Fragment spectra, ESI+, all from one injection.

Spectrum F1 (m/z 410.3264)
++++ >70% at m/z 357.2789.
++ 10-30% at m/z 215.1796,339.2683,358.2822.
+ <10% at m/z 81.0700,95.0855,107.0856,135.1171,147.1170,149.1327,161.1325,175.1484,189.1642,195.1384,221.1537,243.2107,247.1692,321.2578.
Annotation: Neutral formula C24H40O4 ([M+NH4]+); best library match Deoxycholic acid, SMILES CC(CCC(=O)O)C1CCC2C3CCC4CC(O)CCC4(C)C3CC(O)C12C. Alternative with the same formula: ChenoDeoxyCholic acid (CC(CCC(=O)O)C1CCC2C3C(O)CC4CC(O)CCC4(C)C3CCC12C). Retention time: 5.0 min.
Peaks:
  m/z 81.0700 C6H9+
  m/z 95.0855 C7H11+
  m/z 107.0856 C8H11+
  m/z 135.1171 C10H15+
  m/z 147.1170 C11H15+
  m/z 149.1327 C11H17+
  m/z 161.1325 C12H17+
  m/z 175.1484 C13H19+
  m/z 189.1642 C14H21+
  m/z 195.1384 C12H19O2+
  m/z 215.1796 C16H23+
  m/z 221.1537 C14H21O2+
  m/z 321.2578 C24H33+ (H11NO4 lost)
  m/z 339.2683 C24H35O+ (H9NO3 lost)
  m/z 357.2789 C24H37O2+ (2 H2O + NH3 lost)

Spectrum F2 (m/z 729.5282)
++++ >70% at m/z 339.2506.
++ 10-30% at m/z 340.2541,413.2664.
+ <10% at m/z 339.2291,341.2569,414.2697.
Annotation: No annotation. Retention time: 5.0 min.

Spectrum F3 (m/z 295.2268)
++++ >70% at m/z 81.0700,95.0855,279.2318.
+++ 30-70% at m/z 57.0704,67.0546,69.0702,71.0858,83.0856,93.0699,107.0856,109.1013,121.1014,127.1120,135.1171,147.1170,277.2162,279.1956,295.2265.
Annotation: The ion is C18H31O3+. Estimated probability 1.00. Retention time: 4.9 min.
Peaks:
  m/z 57.0704 C4H9+
  m/z 67.0546 C5H7+
  m/z 69.0702 C5H9+
  m/z 71.0858 C5H11+
  m/z 81.0700 C6H9+
  m/z 83.0856 C6H11+
  m/z 93.0699 C7H9+
  m/z 95.0855 C7H11+
  m/z 107.0856 C8H11+
  m/z 109.1013 C8H13+
  m/z 121.1014 C9H13+
  m/z 127.1120 C8H15O+
  m/z 135.1171 C10H15+
  m/z 147.1170 C11H15+
  m/z 277.2162 C18H29O2+ (H2O lost)
  m/z 279.1956 C17H27O3+ (CH4 lost)
  m/z 295.2265 C18H31O3+ precursor

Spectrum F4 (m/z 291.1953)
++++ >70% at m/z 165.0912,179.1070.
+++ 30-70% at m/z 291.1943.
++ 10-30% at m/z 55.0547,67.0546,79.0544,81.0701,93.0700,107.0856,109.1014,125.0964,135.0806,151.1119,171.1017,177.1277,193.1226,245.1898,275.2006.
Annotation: The ion is C18H27O3+. Estimated probability 0.98. Retention time: 5.4 min.
Peaks:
  m/z 55.0547 C4H7+
  m/z 67.0546 C5H7+
  m/z 79.0544 C6H7+
  m/z 81.0701 C6H9+
  m/z 93.0700 C7H9+
  m/z 107.0856 C8H11+
  m/z 109.1014 C8H13+
  m/z 125.0964 C8H13O+
  m/z 135.0806 C9H11O+
  m/z 151.1119 C10H15O+
  m/z 165.0912 C10H13O2+
  m/z 171.1017 C9H15O3+
  m/z 177.1277 C12H17O+
  m/z 179.1070 C11H15O2+
  m/z 193.1226 C12H17O2+ (C6H10O lost)
  m/z 245.1898 C17H25O+ (CH2O2 lost)
  m/z 291.1943 C18H27O3+ precursor

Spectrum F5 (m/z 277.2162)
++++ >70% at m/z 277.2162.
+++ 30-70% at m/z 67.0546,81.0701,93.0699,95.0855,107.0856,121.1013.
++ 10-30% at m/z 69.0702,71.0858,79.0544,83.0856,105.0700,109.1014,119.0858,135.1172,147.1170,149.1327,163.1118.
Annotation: The ion is C18H29O2+. Estimated probability 1.00. Retention time: 4.9 min.
Peaks:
  m/z 67.0546 C5H7+
  m/z 69.0702 C5H9+
  m/z 71.0858 C5H11+
  m/z 79.0544 C6H7+
  m/z 81.0701 C6H9+
  m/z 83.0856 C6H11+
  m/z 93.0699 C7H9+
  m/z 95.0855 C7H11+
  m/z 105.0700 C8H9+
  m/z 107.0856 C8H11+
  m/z 109.1014 C8H13+
  m/z 119.0858 C9H11+
  m/z 121.1013 C9H13+
  m/z 135.1172 C10H15+
  m/z 147.1170 C11H15+
  m/z 149.1327 C11H17+
  m/z 163.1118 C11H15O+
  m/z 277.2162 C18H29O2+ precursor

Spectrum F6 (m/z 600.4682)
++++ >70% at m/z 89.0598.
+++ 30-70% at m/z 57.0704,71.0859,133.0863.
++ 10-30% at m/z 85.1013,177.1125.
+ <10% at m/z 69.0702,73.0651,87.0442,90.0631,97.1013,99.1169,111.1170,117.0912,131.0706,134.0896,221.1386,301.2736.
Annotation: C30H62O10, seen as [M+NH4]+. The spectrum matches Polidocanol, CCCCCCCCCCCCOCCOCCOCCOCCOCCOCCOCCOCCOCCO (MSI level 2). Chain isomers are possible. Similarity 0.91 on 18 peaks. Retention time: 5.7 min.
Peaks:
  m/z 57.0704 C4H9+
  m/z 69.0702 C5H9+
  m/z 71.0859 C5H11+
  m/z 73.0651 C4H9O+
  m/z 85.1013 C6H13+
  m/z 87.0442 C4H7O2+
  m/z 89.0598 C4H9O2+
  m/z 97.1013 C7H13+
  m/z 99.1169 C7H15+
  m/z 111.1170 C8H15+
  m/z 117.0912 C6H13O2+
  m/z 131.0706 C6H11O3+
  m/z 133.0863 C6H13O3+
  m/z 177.1125 C8H17O4+
  m/z 221.1386 C10H21O5+
  m/z 301.2736 C18H37O3+

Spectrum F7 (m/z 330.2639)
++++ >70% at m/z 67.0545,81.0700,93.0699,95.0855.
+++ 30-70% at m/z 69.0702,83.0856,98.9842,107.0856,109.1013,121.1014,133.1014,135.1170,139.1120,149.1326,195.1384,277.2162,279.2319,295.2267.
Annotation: Likely formula C18H32O4 ([M+NH4]+, ion C18H36NO4+). Estimated probability 0.98. Retention time: 4.9 min.
Peaks:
  m/z 67.0545 C5H7+
  m/z 69.0702 C5H9+
  m/z 81.0700 C6H9+
  m/z 83.0856 C6H11+
  m/z 93.0699 C7H9+
  m/z 95.0855 C7H11+
  m/z 107.0856 C8H11+
  m/z 109.1013 C8H13+
  m/z 121.1014 C9H13+
  m/z 133.1014 C10H13+
  m/z 135.1170 C10H15+
  m/z 139.1120 C9H15O+
  m/z 149.1326 C11H17+
  m/z 277.2162 C18H29O2+ (2 H2O + NH3 lost)
  m/z 295.2267 C18H31O3+ (H2O + NH3 lost)

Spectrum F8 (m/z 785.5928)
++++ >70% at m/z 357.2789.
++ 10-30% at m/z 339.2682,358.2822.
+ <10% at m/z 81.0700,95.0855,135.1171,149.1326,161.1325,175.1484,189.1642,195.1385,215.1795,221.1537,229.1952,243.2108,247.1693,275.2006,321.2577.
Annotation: The ion is C48H81O8+. Likely class: Steroids and steroid derivatives. Estimated probability 1.00. Retention time: 5.0 min.
Candidates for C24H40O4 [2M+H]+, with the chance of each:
  Deoxycholic acid, CC(CCC(=O)O)C1CCC2C3CCC4CC(O)CCC4(C)C3CC(O)C12C (30%)
  ChenoDeoxyCholic acid, CC(CCC(=O)O)C1CCC2C3C(O)CC4CC(O)CCC4(C)C3CCC12C (13%)
  Hyodeoxycholic acid, CC(CCC(=O)O)C1CCC2C3CC(O)C4CC(O)CCC4(C)C3CCC12C (5%)
  CC(CCC(=O)O)C1CCC2C3CCC4CC(O)CCC4(C)C3C(O)CC12C (4%)
  1beta,3alpha-Dihydroxy-5beta-cholan-24-oic Acid, CC(CCC(=O)O)C1CCC2C3CCC4CC(O)CC(O)C4(C)C3CCC12C (3%)
  not listed (45%)
Peaks:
  m/z 81.0700 C6H9+
  m/z 135.1171 C10H15+
  m/z 149.1326 C11H17+
  m/z 161.1325 C12H17+
  m/z 175.1484 C13H19+
  m/z 189.1642 C14H21+
  m/z 195.1385 C12H19O2+
  m/z 215.1795 C16H23+
  m/z 221.1537 C14H21O2+
  m/z 229.1952 C17H25+
  m/z 243.2108 C18H27+
  m/z 247.1693 C16H23O2+
  m/z 321.2577 C24H33+
  m/z 339.2682 C24H35O+
  m/z 357.2789 C24H37O2+

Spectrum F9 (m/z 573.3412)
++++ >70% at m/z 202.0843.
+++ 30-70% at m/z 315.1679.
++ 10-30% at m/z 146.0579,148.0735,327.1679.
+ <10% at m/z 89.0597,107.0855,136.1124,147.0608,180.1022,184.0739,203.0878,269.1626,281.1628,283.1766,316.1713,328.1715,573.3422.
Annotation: Not annotated. Retention time: 5.0 min.

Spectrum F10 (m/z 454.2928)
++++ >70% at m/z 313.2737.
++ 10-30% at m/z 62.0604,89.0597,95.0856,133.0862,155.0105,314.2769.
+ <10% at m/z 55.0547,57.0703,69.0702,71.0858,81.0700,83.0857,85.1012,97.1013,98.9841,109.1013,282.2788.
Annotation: Level 3: LPE 16:0 | C21H44NO7P | [M+H]+. Retention time: 5.2 min.
Peaks:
  m/z 55.0547 C4H7+
  m/z 57.0703 C4H9+
  m/z 62.0604 C2H8NO+
  m/z 69.0702 C5H9+
  m/z 71.0858 C5H11+
  m/z 81.0700 C6H9+
  m/z 83.0857 C6H11+
  m/z 85.1012 C6H13+
  m/z 89.0597 C4H9O2+
  m/z 95.0856 C7H11+
  m/z 97.1013 C7H13+
  m/z 98.9841 H4O4P+
  m/z 109.1013 C8H13+
  m/z 133.0862 C6H13O3+
  m/z 155.0105 C3H8O5P+
  m/z 282.2788 C18H36NO+
  m/z 313.2737 C19H37O3+

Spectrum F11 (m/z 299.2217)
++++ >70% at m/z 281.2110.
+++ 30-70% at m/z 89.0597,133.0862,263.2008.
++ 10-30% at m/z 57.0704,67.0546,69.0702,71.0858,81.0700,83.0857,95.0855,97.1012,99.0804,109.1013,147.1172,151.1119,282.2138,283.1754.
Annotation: Likely formula C17H30O4 ([M+H]+, ion C17H31O4+). Estimated probability 0.98. Retention time: 4.9 min.
Peaks:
  m/z 57.0704 C4H9+
  m/z 67.0546 C5H7+
  m/z 69.0702 C5H9+
  m/z 71.0858 C5H11+
  m/z 81.0700 C6H9+
  m/z 83.0857 C6H11+
  m/z 95.0855 C7H11+
  m/z 97.1012 C7H13+
  m/z 99.0804 C6H11O+
  m/z 109.1013 C8H13+
  m/z 147.1172 C11H15+
  m/z 151.1119 C10H15O+
  m/z 263.2008 C17H27O2+ (2 H2O lost)
  m/z 281.2110 C17H29O3+ (H2O lost)

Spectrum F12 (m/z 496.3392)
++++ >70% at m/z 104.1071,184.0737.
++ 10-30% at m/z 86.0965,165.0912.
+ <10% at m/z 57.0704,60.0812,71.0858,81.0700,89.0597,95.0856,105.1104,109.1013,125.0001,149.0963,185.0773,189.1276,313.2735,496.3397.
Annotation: [M+H]+ of LPC 16:0, C24H50NO7P (rule-based lipid annotation). The spectrum gives chain length, not branching or attachment site. Retention time: 5.3 min.
Peaks:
  m/z 60.0812 C3H10N+
  m/z 86.0965 C5H12N+
  m/z 104.1071 C5H14NO+
  m/z 125.0001 C2H6O4P+
  m/z 165.0912 C10H13O2+
  m/z 184.0737 C5H15NO4P+
  m/z 496.3397 C24H51NO7P+ precursor

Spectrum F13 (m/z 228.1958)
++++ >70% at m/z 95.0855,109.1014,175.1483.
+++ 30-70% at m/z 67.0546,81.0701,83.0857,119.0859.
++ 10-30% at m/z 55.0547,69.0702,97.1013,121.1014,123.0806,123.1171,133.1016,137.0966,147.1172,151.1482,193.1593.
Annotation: The ion is C13H26NO2+. Likely class: Fatty Acyls. Estimated probability 1.00. Retention time: 5.0 min.
Peaks:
  m/z 55.0547 C4H7+
  m/z 67.0546 C5H7+
  m/z 69.0702 C5H9+
  m/z 81.0701 C6H9+
  m/z 83.0857 C6H11+
  m/z 95.0855 C7H11+
  m/z 97.1013 C7H13+
  m/z 109.1014 C8H13+
  m/z 119.0859 C9H11+
  m/z 121.1014 C9H13+
  m/z 123.0806 C8H11O+
  m/z 123.1171 C9H15+
  m/z 133.1016 C10H13+ (C3H13NO2 lost)
  m/z 147.1172 C11H15+ (C2H11NO2 lost)
  m/z 151.1482 C11H19+ (C2H7NO2 lost)
  m/z 175.1483 C13H19+ (2 H2O + NH3 lost)
  m/z 193.1593 C13H21O+ (H2O + NH3 lost)

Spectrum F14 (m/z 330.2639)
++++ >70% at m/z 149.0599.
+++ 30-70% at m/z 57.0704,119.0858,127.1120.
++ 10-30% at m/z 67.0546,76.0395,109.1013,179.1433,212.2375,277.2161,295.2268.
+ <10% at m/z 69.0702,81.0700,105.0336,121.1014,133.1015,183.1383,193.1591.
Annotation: The ion is C18H36NO4+. Estimated probability 0.99. Retention time: 5.6 min.
Peaks:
  m/z 57.0704 C4H9+
  m/z 67.0546 C5H7+
  m/z 69.0702 C5H9+
  m/z 76.0395 C2H6NO2+
  m/z 81.0700 C6H9+
  m/z 105.0336 C7H5O+
  m/z 109.1013 C8H13+
  m/z 119.0858 C9H11+
  m/z 121.1014 C9H13+
  m/z 127.1120 C8H15O+
  m/z 133.1015 C10H13+
  m/z 149.0599 C9H9O2+
  m/z 179.1433 C12H19O+
  m/z 183.1383 C11H19O2+
  m/z 212.2375 C14H30N+
  m/z 277.2161 C18H29O2+ (2 H2O + NH3 lost)
  m/z 295.2268 C18H31O3+ (H2O + NH3 lost)

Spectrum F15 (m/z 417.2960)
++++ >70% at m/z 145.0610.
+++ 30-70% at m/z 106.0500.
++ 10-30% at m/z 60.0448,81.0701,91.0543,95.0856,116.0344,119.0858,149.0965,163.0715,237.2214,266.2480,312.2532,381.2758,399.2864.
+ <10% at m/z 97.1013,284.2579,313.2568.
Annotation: Likely formula C21H40N2O6 ([M+H]+, ion C21H41N2O6+). Estimated probability 0.95. Retention time: 5.2 min.
Candidates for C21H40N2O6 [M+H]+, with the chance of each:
  CCCCCCCCCCCCCC(O)CC(=O)NCC(=O)NC(CO)C(=O)O (in silico) (15%)
  CC(C)CCCCCCCCCCC(O)CC(=O)NCC(=O)NC(CO)C(=O)O (in silico) (6%)
  not listed (79%)
Peaks:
  m/z 60.0448 C2H6NO+
  m/z 81.0701 C6H9+
  m/z 91.0543 C7H7+
  m/z 95.0856 C7H11+
  m/z 97.1013 C7H13+
  m/z 106.0500 C3H8NO3+
  m/z 116.0344 C4H6NO3+
  m/z 119.0858 C9H11+
  m/z 145.0610 C5H9N2O3+
  m/z 149.0965 C10H13O+
  m/z 163.0715 C5H11N2O4+
  m/z 237.2214 C16H29O+
  m/z 266.2480 C17H32NO+
  m/z 284.2579 C17H34NO2+
  m/z 312.2532 C18H34NO3+
  m/z 381.2758 C21H37N2O4+ (2 H2O lost)
  m/z 399.2864 C21H39N2O5+ (H2O lost)

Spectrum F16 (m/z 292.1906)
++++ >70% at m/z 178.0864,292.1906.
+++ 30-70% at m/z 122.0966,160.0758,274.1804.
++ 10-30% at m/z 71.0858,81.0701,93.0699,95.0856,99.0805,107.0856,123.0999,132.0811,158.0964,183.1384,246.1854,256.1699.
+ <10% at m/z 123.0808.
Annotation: Likely formula C17H25NO3 ([M+H]+, ion C17H26NO3+). Estimated probability 0.80. Retention time: 5.1 min.
Peaks:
  m/z 71.0858 C5H11+
  m/z 81.0701 C6H9+
  m/z 93.0699 C7H9+
  m/z 95.0856 C7H11+
  m/z 99.0805 C6H11O+
  m/z 107.0856 C8H11+
  m/z 122.0966 C8H12N+
  m/z 123.0808 C8H11O+
  m/z 132.0811 C9H10N+
  m/z 158.0964 C11H12N+
  m/z 160.0758 C10H10NO+
  m/z 178.0864 C10H12NO2+
  m/z 183.1384 C11H19O2+
  m/z 246.1854 C16H24NO+ (CH2O2 lost)
  m/z 256.1699 C17H22NO+ (2 H2O lost)
  m/z 274.1804 C17H24NO2+ (H2O lost)
  m/z 292.1906 C17H26NO3+ precursor

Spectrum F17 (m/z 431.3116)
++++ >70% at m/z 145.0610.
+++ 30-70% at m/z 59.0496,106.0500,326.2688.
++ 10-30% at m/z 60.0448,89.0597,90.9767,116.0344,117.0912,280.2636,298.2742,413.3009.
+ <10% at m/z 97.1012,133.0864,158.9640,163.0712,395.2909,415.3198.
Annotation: Likely formula C22H42N2O6 ([M+H]+, ion C22H43N2O6+). Likely class: Carboxylic acids and derivatives. Estimated probability 0.96. Retention time: 5.4 min.
Candidates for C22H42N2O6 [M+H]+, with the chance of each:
  N-3-hydroxy-13-methyl-hexadecanoyl glycyl-serine, CC(C)CCCCCCCCCCCC(O)CC(=O)NCC(=O)NC(CO)C(=O)O (30%)
  CCCCCCCCCCCCCCC(O)CC(=O)NCC(=O)NC(CO)C(=O)O (in silico) (3%)
  CCCC(C)CCCCCCCCCC(O)CC(=O)NCC(=O)NC(CO)C(=O)O (3%)
  not listed (64%)
Peaks:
  m/z 59.0496 C3H7O+
  m/z 60.0448 C2H6NO+
  m/z 97.1012 C7H13+
  m/z 106.0500 C3H8NO3+
  m/z 116.0344 C4H6NO3+
  m/z 117.0912 C6H13O2+
  m/z 145.0610 C5H9N2O3+
  m/z 163.0712 C5H11N2O4+
  m/z 280.2636 C18H34NO+
  m/z 298.2742 C18H36NO2+
  m/z 326.2688 C19H36NO3+
  m/z 395.2909 C22H39N2O4+ (2 H2O lost)
  m/z 413.3009 C22H41N2O5+ (H2O lost)

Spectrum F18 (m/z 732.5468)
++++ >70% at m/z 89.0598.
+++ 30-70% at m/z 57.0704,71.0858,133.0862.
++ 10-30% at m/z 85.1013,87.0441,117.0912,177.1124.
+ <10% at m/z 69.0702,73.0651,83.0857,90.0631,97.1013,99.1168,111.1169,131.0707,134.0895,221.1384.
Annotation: Likely formula C36H74O13 ([M+NH4]+, ion C36H78NO13+). Likely class: Organooxygen compounds. Estimated probability 0.92. Retention time: 5.6 min.
Candidates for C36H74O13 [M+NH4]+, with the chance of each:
  CCCCCCCCCCCCOCCOCCOCCOCCOCCOCCOCCOCCOCCOCCOCCOCCO (46%)
  not listed (54%)
Peaks:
  m/z 57.0704 C4H9+
  m/z 69.0702 C5H9+
  m/z 71.0858 C5H11+
  m/z 73.0651 C4H9O+
  m/z 85.1013 C6H13+
  m/z 87.0441 C4H7O2+
  m/z 89.0598 C4H9O2+
  m/z 97.1013 C7H13+
  m/z 99.1168 C7H15+
  m/z 111.1169 C8H15+
  m/z 117.0912 C6H13O2+
  m/z 133.0862 C6H13O3+
  m/z 177.1124 C8H17O4+

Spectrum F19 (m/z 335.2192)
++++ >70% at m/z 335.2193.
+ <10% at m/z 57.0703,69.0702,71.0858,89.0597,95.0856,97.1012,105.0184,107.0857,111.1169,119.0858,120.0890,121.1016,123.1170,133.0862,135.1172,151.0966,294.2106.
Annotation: The ion is C18H32NaO4+. Another ion of the same compound would help confirm this. Estimated probability 0.97. Retention time: 5.6 min.
Peaks:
  m/z 57.0703 C4H9+
  m/z 69.0702 C5H9+
  m/z 71.0858 C5H11+
  m/z 95.0856 C7H11+
  m/z 97.1012 C7H13+
  m/z 105.0184 C3H5O4+
  m/z 107.0857 C8H11+
  m/z 111.1169 C8H15+
  m/z 119.0858 C9H11+
  m/z 121.1016 C9H13+
  m/z 123.1170 C9H15+
  m/z 135.1172 C10H15+
  m/z 151.0966 C6H15O4+
  m/z 335.2193 C18H32NaO4+ precursor

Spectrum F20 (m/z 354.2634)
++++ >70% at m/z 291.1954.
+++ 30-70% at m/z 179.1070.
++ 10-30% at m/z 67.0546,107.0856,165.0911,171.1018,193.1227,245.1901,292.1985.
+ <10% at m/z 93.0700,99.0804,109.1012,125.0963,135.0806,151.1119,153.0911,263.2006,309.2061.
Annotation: Likely formula C20H32O4 ([M+NH4]+, ion C20H36NO4+). Likely class: Fatty Acyls. Estimated probability 0.96. Retention time: 5.3 min.
Candidates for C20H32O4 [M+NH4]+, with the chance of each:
  CCCCCc1ccc(C(=O)CCCCCCCC(=O)OCC)o1 (in silico) (11%)
  not listed (89%)
Peaks:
  m/z 67.0546 C5H7+
  m/z 93.0700 C7H9+
  m/z 99.0804 C6H11O+
  m/z 107.0856 C8H11+
  m/z 109.1012 C8H13+
  m/z 125.0963 C8H13O+
  m/z 135.0806 C9H11O+
  m/z 151.1119 C10H15O+
  m/z 153.0911 C9H13O2+
  m/z 165.0911 C10H13O2+
  m/z 171.1018 C9H15O3+
  m/z 179.1070 C11H15O2+
  m/z 193.1227 C12H17O2+
  m/z 245.1901 C17H25O+
  m/z 263.2006 C17H27O2+ (C3H9NO2 lost)
  m/z 291.1954 C18H27O3+ (C2H9NO lost)
  m/z 309.2061 C18H29O4+ (C2H7N lost)

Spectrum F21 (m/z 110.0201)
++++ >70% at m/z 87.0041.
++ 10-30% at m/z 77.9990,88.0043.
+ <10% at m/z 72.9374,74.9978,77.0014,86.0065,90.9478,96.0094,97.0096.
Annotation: Not annotated. Retention time: 5.1 min.

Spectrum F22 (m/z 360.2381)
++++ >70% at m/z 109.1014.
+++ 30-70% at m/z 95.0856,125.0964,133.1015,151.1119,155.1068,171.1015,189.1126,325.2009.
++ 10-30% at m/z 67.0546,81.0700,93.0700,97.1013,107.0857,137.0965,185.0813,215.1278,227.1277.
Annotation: The ion is C18H34NO6+. Estimated probability 0.96. Retention time: 5.0 min.
Peaks:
  m/z 67.0546 C5H7+
  m/z 81.0700 C6H9+
  m/z 93.0700 C7H9+
  m/z 95.0856 C7H11+
  m/z 97.1013 C7H13+
  m/z 107.0857 C8H11+
  m/z 109.1014 C8H13+
  m/z 125.0964 C8H13O+
  m/z 133.1015 C10H13+
  m/z 137.0965 C9H13O+
  m/z 151.1119 C10H15O+
  m/z 155.1068 C9H15O2+
  m/z 171.1015 C9H15O3+
  m/z 185.0813 C9H13O4+
  m/z 189.1126 C9H17O4+
  m/z 215.1278 C11H19O4+
  m/z 227.1277 C12H19O4+
  m/z 325.2009 C18H29O5+ (H2O + NH3 lost)

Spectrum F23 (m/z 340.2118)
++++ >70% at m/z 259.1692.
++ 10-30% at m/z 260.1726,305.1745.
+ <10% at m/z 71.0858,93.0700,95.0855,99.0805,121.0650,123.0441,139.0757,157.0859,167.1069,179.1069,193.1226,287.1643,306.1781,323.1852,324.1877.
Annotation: The ion is C18H30NO5+. Estimated probability 0.99. Retention time: 4.9 min.
Peaks:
  m/z 71.0858 C5H11+
  m/z 99.0805 C6H11O+
  m/z 139.0757 C8H11O2+
  m/z 179.1069 C11H15O2+
  m/z 259.1692 C17H23O2+ (CH7NO3 lost)
  m/z 305.1745 C18H25O4+ (H2O + NH3 lost)
  m/z 323.1852 C18H27O5+ (NH3 lost)

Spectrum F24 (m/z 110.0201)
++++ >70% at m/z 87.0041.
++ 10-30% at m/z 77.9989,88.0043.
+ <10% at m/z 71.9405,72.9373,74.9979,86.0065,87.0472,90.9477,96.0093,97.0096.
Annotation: No confident match or formula. Retention time: 5.6 min.

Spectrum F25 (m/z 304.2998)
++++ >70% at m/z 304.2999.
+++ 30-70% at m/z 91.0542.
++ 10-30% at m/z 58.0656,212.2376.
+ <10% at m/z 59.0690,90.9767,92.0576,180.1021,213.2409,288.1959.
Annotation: Benzododecinium, CCCCCCCCCCCC[N+](C)(C)Cc1ccccc1 or a close isomer (C21H38N, [M]+). Likely class: Benzene and substituted derivatives. Estimated probability 0.95. Retention time: 5.2 min.
Candidates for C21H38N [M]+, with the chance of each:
  Benzododecinium, CCCCCCCCCCCC[N+](C)(C)Cc1ccccc1 (95%)
  not listed (5%)
Peaks:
  m/z 58.0656 C3H8N+
  m/z 91.0542 C7H7+
  m/z 212.2376 C14H30N+ (C7H8 lost)
  m/z 304.2999 C21H38N+ precursor

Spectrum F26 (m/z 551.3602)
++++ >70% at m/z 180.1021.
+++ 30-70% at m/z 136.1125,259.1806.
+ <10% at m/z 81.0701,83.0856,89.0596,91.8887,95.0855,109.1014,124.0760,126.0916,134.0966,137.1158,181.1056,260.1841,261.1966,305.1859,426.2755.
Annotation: Unknown. Retention time: 5.0 min.

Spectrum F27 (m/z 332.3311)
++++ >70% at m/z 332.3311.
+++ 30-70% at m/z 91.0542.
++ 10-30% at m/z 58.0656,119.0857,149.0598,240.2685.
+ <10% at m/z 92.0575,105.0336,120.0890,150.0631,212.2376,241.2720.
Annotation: Benzyl-dimethyl-tetradecylammonium, CCCCCCCCCCCCCC[N+](C)(C)Cc1ccccc1 or a close isomer (C23H42N, [M]+). Likely class: Benzene and substituted derivatives. Estimated probability 0.95. Retention time: 5.7 min.
Candidates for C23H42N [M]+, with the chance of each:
  Benzyl-dimethyl-tetradecylammonium, CCCCCCCCCCCCCC[N+](C)(C)Cc1ccccc1 (95%)
  not listed (5%)
Peaks:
  m/z 58.0656 C3H8N+
  m/z 91.0542 C7H7+
  m/z 119.0857 C9H11+
  m/z 240.2685 C16H34N+ (C7H8 lost)
  m/z 332.3311 C23H42N+ precursor

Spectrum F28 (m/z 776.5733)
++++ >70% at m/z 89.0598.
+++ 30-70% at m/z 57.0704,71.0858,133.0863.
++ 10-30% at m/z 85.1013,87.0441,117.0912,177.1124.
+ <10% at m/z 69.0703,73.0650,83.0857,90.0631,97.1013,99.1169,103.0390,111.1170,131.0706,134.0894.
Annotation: Likely formula C38H78O14 ([M+NH4]+, ion C38H82NO14+). Estimated probability 0.93. Retention time: 5.6 min.
Candidates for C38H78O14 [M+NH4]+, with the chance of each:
  CCCCCCCCCCCCOCCOCCOCCOCCOCCOCCOCCOCCOCCOCCOCCOCCOCCO (47%)
  not listed (53%)
Peaks:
  m/z 57.0704 C4H9+
  m/z 71.0858 C5H11+
  m/z 73.0650 C4H9O+
  m/z 85.1013 C6H13+
  m/z 87.0441 C4H7O2+
  m/z 89.0598 C4H9O2+
  m/z 97.1013 C7H13+
  m/z 111.1170 C8H15+
  m/z 117.0912 C6H13O2+
  m/z 133.0863 C6H13O3+
  m/z 177.1124 C8H17O4+

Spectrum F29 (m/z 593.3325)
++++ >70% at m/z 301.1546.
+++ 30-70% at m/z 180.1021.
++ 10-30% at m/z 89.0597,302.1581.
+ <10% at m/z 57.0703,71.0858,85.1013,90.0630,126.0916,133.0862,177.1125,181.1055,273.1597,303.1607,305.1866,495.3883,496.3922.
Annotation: The ion is C33H45N4O6+. Estimated probability 1.00. Retention time: 5.7 min.
Peaks:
  m/z 57.0703 C4H9+
  m/z 71.0858 C5H11+
  m/z 180.1021 C10H14NO2+
  m/z 301.1546 C17H21N2O3+

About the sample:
Source: Homo sapiens
Mass spectrometer: Q Exactive
Study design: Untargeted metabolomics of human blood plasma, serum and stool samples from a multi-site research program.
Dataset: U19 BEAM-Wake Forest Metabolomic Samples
Keywords: Serum, Plasma, Fecal
MassIVE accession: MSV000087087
